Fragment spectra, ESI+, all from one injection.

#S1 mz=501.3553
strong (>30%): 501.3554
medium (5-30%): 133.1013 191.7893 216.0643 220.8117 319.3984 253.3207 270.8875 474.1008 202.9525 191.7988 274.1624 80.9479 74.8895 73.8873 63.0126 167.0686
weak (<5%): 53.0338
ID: Unassigned. Retention 406 s.

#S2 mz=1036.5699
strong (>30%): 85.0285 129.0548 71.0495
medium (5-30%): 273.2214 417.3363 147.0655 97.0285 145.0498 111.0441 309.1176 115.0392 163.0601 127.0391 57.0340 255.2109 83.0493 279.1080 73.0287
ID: C50H86NO21+; most likely C50H82O21 as [M+NH4]+. No structure assigned. Retention 292 s.
Peak formulas, by exact mass: m/z 57.0340 C3H5O+; m/z 71.0495 C4H7O+; m/z 73.0287 C3H5O2+; m/z 83.0493 C5H7O+; m/z 85.0285 C4H5O2+; m/z 97.0285 C5H5O2+; m/z 111.0441 C6H7O2+; m/z 115.0392 C5H7O3+; m/z 127.0391 C6H7O3+; m/z 129.0548 C6H9O3+; m/z 145.0498 C6H9O4+; m/z 147.0655 C6H11O4+; m/z 163.0601 C6H11O5+; m/z 255.2109 C19H27+; m/z 273.2214 C19H29O+; m/z 279.1080 C11H19O8+; m/z 309.1176 C12H21O9+; m/z 417.3363 C27H45O3+

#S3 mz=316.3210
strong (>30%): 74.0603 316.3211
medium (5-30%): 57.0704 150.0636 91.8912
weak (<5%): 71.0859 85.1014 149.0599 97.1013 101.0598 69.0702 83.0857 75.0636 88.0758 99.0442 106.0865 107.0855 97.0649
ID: C19H42NO2+; most likely C19H41NO2 as [M+H]+. No structure assigned. Retention 345 s.
Peak formulas, by exact mass: m/z 57.0704 C4H9+; m/z 71.0859 C5H11+; m/z 74.0603 C3H8NO+; m/z 85.1014 C6H13+; m/z 316.3211 C19H42NO2+ precursor

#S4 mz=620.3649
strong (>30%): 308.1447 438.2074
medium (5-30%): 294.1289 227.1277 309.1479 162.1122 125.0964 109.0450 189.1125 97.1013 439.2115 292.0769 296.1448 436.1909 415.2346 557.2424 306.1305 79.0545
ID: Composition C30H54NO12+; not identified further. Retention 289 s.
Peak formulas, by exact mass: m/z 79.0545 C6H7+; m/z 97.1013 C7H13+; m/z 125.0964 C8H13O+; m/z 162.1122 C7H16NO3+; m/z 189.1125 C9H17O4+; m/z 227.1277 C12H19O4+; m/z 294.1289 C22H16N+; m/z 296.1448 C22H18N+; m/z 308.1447 C23H18N+; m/z 415.2346 C21H35O8+

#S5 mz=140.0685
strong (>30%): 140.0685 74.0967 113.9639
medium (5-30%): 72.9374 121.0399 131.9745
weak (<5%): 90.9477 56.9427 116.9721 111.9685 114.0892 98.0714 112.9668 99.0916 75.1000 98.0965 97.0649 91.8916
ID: No annotation. Retention 397 s.

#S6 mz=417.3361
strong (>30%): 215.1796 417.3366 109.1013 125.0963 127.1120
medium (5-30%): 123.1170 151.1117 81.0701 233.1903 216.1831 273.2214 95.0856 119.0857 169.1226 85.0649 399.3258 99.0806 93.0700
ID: Composition C27H45O3+; not identified further. Retention 278 s.
Peak formulas, by exact mass: m/z 81.0701 C6H9+; m/z 85.0649 C5H9O+; m/z 93.0700 C7H9+; m/z 95.0856 C7H11+; m/z 99.0806 C6H11O+; m/z 109.1013 C8H13+; m/z 119.0857 C9H11+; m/z 123.1170 C9H15+; m/z 125.0963 C8H13O+; m/z 127.1120 C8H15O+; m/z 151.1117 C10H15O+; m/z 169.1226 C10H17O2+; m/z 215.1796 C16H23+; m/z 233.1903 C16H25O+; m/z 273.2214 C19H29O+; m/z 399.3258 C27H43O2+ (loss of H2O); m/z 417.3366 C27H45O3+ precursor

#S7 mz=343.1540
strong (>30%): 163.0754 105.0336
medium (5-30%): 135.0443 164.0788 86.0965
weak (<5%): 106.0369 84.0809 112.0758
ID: Unknown. Retention 340 s.

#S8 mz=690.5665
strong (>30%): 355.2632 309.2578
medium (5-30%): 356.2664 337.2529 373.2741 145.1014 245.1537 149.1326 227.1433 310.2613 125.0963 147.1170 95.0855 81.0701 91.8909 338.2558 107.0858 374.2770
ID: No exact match. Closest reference: *OC1CCC2(C)C(CCC3C2CC(=O)C2(C)C(C(C)CCC(=O)O)CCC32)C1 with * = one 18:1 acyl chain ([M+NH4]+ 672.5562), shifted by +18.0106 (+H2O). Ion formula C42H76NO6+. Treat the relationship as a lead only. Retention 470 s.
Peak formulas, by exact mass: m/z 81.0701 C6H9+; m/z 95.0855 C7H11+; m/z 107.0858 C8H11+; m/z 125.0963 C8H13O+; m/z 145.1014 C11H13+; m/z 147.1170 C11H15+; m/z 149.1326 C11H17+; m/z 227.1433 C16H19O+; m/z 245.1537 C16H21O2+; m/z 309.2578 C23H33+; m/z 337.2529 C24H33O+; m/z 355.2632 C24H35O2+; m/z 373.2741 C24H37O3+

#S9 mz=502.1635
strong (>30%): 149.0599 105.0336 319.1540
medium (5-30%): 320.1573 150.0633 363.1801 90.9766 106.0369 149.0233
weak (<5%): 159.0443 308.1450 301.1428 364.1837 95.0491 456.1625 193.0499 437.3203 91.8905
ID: Unknown. Retention 311 s.

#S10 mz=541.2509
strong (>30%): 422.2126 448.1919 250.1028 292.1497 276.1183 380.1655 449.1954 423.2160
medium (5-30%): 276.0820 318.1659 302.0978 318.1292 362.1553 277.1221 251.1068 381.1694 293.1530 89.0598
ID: Composition C33H34FN2O4+; not identified further. Class: Pyrroles. Retention 309 s.
Peak formulas, by exact mass: m/z 250.1028 C17H13FN+; m/z 276.1183 C19H15FN+; m/z 292.1497 C20H19FN+; m/z 318.1659 C22H21FN+

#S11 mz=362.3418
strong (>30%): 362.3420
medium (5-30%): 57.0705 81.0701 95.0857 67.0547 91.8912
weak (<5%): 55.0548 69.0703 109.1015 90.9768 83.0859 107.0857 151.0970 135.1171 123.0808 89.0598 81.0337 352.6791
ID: Composition C24H44NO+; not identified further. Retention 446 s.
Peak formulas, by exact mass: m/z 55.0548 C4H7+; m/z 57.0705 C4H9+; m/z 67.0547 C5H7+; m/z 69.0703 C5H9+; m/z 81.0337 C5H5O+; m/z 81.0701 C6H9+; m/z 83.0859 C6H11+; m/z 95.0857 C7H11+; m/z 107.0857 C8H11+; m/z 109.1015 C8H13+; m/z 123.0808 C8H11O+; m/z 135.1171 C10H15+; m/z 362.3420 C24H44NO+ precursor

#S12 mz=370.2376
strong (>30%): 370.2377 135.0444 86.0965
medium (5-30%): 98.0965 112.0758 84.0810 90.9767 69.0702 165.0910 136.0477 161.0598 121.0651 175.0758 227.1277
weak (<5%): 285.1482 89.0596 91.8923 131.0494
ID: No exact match. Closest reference: Piperolein B, O=C(CCCCCCC=Cc1ccc2c(c1)OCO2)N1CCCCC1 ([M+H]+ 344.2220), shifted by +26.0157 (+C2H2). Ion C23H32NO3+, neutral C23H31NO3. The link is tentative. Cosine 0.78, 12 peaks. Retention 364 s.
Peak formulas, by exact mass: m/z 69.0702 C5H9+; m/z 84.0810 C5H10N+; m/z 86.0965 C5H12N+; m/z 98.0965 C6H12N+; m/z 112.0758 C6H10NO+; m/z 121.0651 C8H9O+; m/z 131.0494 C9H7O+; m/z 135.0444 C8H7O2+; m/z 161.0598 C10H9O2+; m/z 175.0758 C11H11O2+; m/z 285.1482 C18H21O3+ (loss of C5H11N); m/z 370.2377 C23H32NO3+ precursor

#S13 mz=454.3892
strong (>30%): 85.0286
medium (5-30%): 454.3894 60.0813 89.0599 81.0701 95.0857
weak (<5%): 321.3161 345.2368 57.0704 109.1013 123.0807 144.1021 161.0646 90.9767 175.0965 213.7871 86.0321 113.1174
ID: Composition C27H52NO4+; not identified further. Retention 386 s.
Peak formulas, by exact mass: m/z 60.0813 C3H10N+; m/z 81.0701 C6H9+; m/z 85.0286 C4H5O2+; m/z 95.0857 C7H11+; m/z 454.3894 C27H52NO4+ precursor

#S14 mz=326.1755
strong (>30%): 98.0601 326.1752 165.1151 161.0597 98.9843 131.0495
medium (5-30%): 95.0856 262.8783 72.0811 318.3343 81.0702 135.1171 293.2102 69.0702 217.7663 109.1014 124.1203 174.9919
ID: C20H24NO3+; most likely C20H23NO3 as [M+H]+. No structure assigned. Retention 305 s.
Ranked candidates for C20H23NO3 [M+H]+: O=C(C=CC=CCCC=Cc1ccc2c(c1)OCO2)N1CCCC1 0.49; other 0.51
Peak formulas, by exact mass: m/z 69.0702 C5H9+; m/z 72.0811 C4H10N+; m/z 81.0702 C6H9+; m/z 95.0856 C7H11+; m/z 98.0601 C5H8NO+; m/z 109.1014 C8H13+; m/z 131.0495 C9H7O+; m/z 135.1171 C10H15+; m/z 161.0597 C10H9O2+; m/z 165.1151 C10H15NO+•; m/z 326.1752 C20H24NO3+ precursor

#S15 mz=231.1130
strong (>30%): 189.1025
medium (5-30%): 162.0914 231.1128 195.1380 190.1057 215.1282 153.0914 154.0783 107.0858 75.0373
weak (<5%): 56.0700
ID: Composition C13H15N2O2+; not identified further. Retention 342 s.
Ranked candidates for C13H14N2O2 [M+H]+: COc1ccc2[nH]c3c(c2c1)CCN3C(C)=O 0.09; 1-(7-methoxy-2-methyl-1,3-benzodiazepin-3-yl)ethanone, COc1ccc2c(c1)C=CN(C(C)=O)C(C)=N2 0.04; other 0.87
Peak formulas, by exact mass: m/z 107.0858 C8H11+; m/z 153.0914 C9H13O2+ (loss of C4H2N2); m/z 162.0914 C10H12NO+ (loss of C3H3NO); m/z 189.1025 C11H13N2O+ (loss of C2H2O); m/z 231.1128 C13H15N2O2+ precursor

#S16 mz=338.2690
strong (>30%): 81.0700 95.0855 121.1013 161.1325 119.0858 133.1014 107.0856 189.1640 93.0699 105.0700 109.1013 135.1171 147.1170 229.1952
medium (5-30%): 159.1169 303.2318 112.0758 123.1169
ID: Composition C20H36NO3+; not identified further. Retention 328 s.
Peak formulas, by exact mass: m/z 81.0700 C6H9+; m/z 93.0699 C7H9+; m/z 95.0855 C7H11+; m/z 105.0700 C8H9+; m/z 107.0856 C8H11+; m/z 109.1013 C8H13+; m/z 119.0858 C9H11+; m/z 121.1013 C9H13+; m/z 123.1169 C9H15+; m/z 133.1014 C10H13+; m/z 135.1171 C10H15+; m/z 147.1170 C11H15+; m/z 159.1169 C12H15+; m/z 161.1325 C12H17+; m/z 189.1640 C14H21+; m/z 229.1952 C17H25+; m/z 303.2318 C20H31O2+ (loss of H2O + NH3)

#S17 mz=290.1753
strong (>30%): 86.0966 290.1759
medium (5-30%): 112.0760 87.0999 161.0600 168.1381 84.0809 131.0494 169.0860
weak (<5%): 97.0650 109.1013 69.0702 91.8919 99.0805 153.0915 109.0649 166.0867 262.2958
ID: Level 3: C17H23NO3 | [M+H]+ | Tetrahydropiperine or isomer | O=C(CCCCc1ccc2c(c1)OCO2)N1CCCCC1. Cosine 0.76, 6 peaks. Retention 283 s.
Peak formulas, by exact mass: m/z 69.0702 C5H9+; m/z 84.0809 C5H10N+; m/z 86.0966 C5H12N+; m/z 112.0760 C6H10NO+; m/z 131.0494 C9H7O+; m/z 161.0600 C10H9O2+; m/z 168.1381 C10H18NO+; m/z 290.1759 C17H24NO3+ precursor

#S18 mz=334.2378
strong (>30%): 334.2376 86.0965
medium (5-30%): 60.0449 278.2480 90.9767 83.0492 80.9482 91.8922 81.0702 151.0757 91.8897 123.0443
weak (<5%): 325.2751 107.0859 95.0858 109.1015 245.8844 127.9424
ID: Composition C20H32NO3+; not identified further. Retention 285 s.
Peak formulas, by exact mass: m/z 60.0449 C2H6NO+; m/z 81.0702 C6H9+; m/z 83.0492 C5H7O+; m/z 86.0965 C5H12N+; m/z 95.0858 C7H11+; m/z 107.0859 C8H11+; m/z 109.1015 C8H13+; m/z 123.0443 C7H7O2+; m/z 151.0757 C9H11O2+; m/z 278.2480 C18H32NO+ (loss of C2O2); m/z 334.2376 C20H32NO3+ precursor

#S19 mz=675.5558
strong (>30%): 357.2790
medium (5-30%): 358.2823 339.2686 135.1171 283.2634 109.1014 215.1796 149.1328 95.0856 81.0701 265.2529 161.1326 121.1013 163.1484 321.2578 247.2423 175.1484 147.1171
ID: Composition C42H75O6+; not identified further. Retention 487 s.
Peak formulas, by exact mass: m/z 81.0701 C6H9+; m/z 95.0856 C7H11+; m/z 109.1014 C8H13+; m/z 121.1013 C9H13+; m/z 135.1171 C10H15+; m/z 147.1171 C11H15+; m/z 149.1328 C11H17+; m/z 161.1326 C12H17+; m/z 163.1484 C12H19+; m/z 175.1484 C13H19+; m/z 215.1796 C16H23+; m/z 247.2423 C18H31+; m/z 265.2529 C18H33O+; m/z 283.2634 C18H35O2+; m/z 321.2578 C24H33+; m/z 339.2686 C24H35O+; m/z 357.2790 C24H37O2+

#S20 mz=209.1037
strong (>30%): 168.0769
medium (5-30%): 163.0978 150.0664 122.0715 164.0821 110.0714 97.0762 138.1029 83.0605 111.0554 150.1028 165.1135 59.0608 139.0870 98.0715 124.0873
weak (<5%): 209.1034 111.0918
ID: Ion formula probably C9H13N4O2+. Retention 468 s.
Peak formulas, by exact mass: m/z 59.0608 C2H7N2+; m/z 83.0605 C4H7N2+; m/z 97.0762 C5H9N2+; m/z 98.0715 C4H8N3+; m/z 110.0714 C5H8N3+ (loss of C4H5NO2); m/z 111.0554 C5H7N2O+ (loss of C4H6N2O); m/z 111.0918 C6H11N2+ (loss of C3H2N2O2); m/z 122.0715 C6H8N3+ (loss of C3H5NO2); m/z 124.0873 C6H10N3+ (loss of C3H3NO2); m/z 138.1029 C7H12N3+ (loss of C2HNO2); m/z 139.0870 C7H11N2O+ (loss of C2H2N2O); m/z 150.0664 C7H8N3O+ (loss of C2H5NO); m/z 150.1028 C8H12N3+ (loss of CHNO2); m/z 163.0978 C8H11N4+ (loss of CH2O2); m/z 164.0821 C8H10N3O+ (loss of CH3NO); m/z 165.1135 C8H13N4+ (loss of CO2); m/z 168.0769 C7H10N3O2+ (loss of C2H3N); m/z 209.1034 C9H13N4O2+ precursor

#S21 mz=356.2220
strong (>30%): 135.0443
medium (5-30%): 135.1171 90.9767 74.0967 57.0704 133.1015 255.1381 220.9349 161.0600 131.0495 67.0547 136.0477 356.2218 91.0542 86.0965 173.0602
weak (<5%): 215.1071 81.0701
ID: Composition C22H30NO3+; not identified further. Retention 342 s.
Peak formulas, by exact mass: m/z 57.0704 C4H9+; m/z 67.0547 C5H7+; m/z 74.0967 C4H12N+; m/z 81.0701 C6H9+; m/z 86.0965 C5H12N+; m/z 91.0542 C7H7+; m/z 131.0495 C9H7O+; m/z 133.1015 C10H13+; m/z 135.0443 C8H7O2+; m/z 135.1171 C10H15+; m/z 161.0600 C10H9O2+; m/z 173.0602 C11H9O2+; m/z 215.1071 C14H15O2+; m/z 255.1381 C17H19O2+; m/z 356.2218 C22H30NO3+ precursor

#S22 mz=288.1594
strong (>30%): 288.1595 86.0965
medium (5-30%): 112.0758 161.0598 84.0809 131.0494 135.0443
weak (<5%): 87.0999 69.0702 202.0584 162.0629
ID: Composition C17H22NO3+; not identified further. Class: Benzodioxoles. Retention 278 s.
Peak formulas, by exact mass: m/z 69.0702 C5H9+; m/z 84.0809 C5H10N+; m/z 86.0965 C5H12N+; m/z 112.0758 C6H10NO+; m/z 131.0494 C9H7O+; m/z 135.0443 C8H7O2+; m/z 161.0598 C10H9O2+; m/z 288.1595 C17H22NO3+ precursor

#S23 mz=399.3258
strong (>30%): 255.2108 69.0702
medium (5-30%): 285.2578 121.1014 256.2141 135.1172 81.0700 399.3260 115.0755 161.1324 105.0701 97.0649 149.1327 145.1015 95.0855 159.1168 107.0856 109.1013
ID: C27H43O2+; most likely C27H42O2 as [M+H]+. No structure assigned. Class: Prenol lipids. Retention 416 s.
Ranked candidates: CC1CCC2(OC1)OC1C=C3C4CCC5CCCCC5(C)C4CCC3(C)C1C2C as [M+H]+ 0.30; Tigogenin, CC1CCC2(OC1)OC1CC3C4CCC5CC(O)CCC5(C)C4CCC3(C)C1C2C as [M+H-H2O]+ 0.20; CC1C2C(CC3C4CC=C5CCCCC5(C)C4CCC32C)OC12CCC(C)(C)O2 as [M+H]+ 0.03; other 0.47
Peak formulas, by exact mass: m/z 69.0702 C5H9+; m/z 81.0700 C6H9+; m/z 95.0855 C7H11+; m/z 97.0649 C6H9O+; m/z 105.0701 C8H9+; m/z 107.0856 C8H11+; m/z 109.1013 C8H13+; m/z 115.0755 C6H11O2+; m/z 121.1014 C9H13+; m/z 135.1172 C10H15+; m/z 145.1015 C11H13+; m/z 149.1327 C11H17+; m/z 159.1168 C12H15+; m/z 161.1324 C12H17+; m/z 255.2108 C19H27+; m/z 285.2578 C21H33+; m/z 399.3260 C27H43O2+ precursor

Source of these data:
Organism or sample type: Homo sapiens
Acquired on: Q Exactive
Study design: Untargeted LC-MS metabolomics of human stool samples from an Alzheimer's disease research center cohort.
Run details: material: stool
Data set: U19 Stanford ADRC Samples
Tags: metabolomics, stool samples
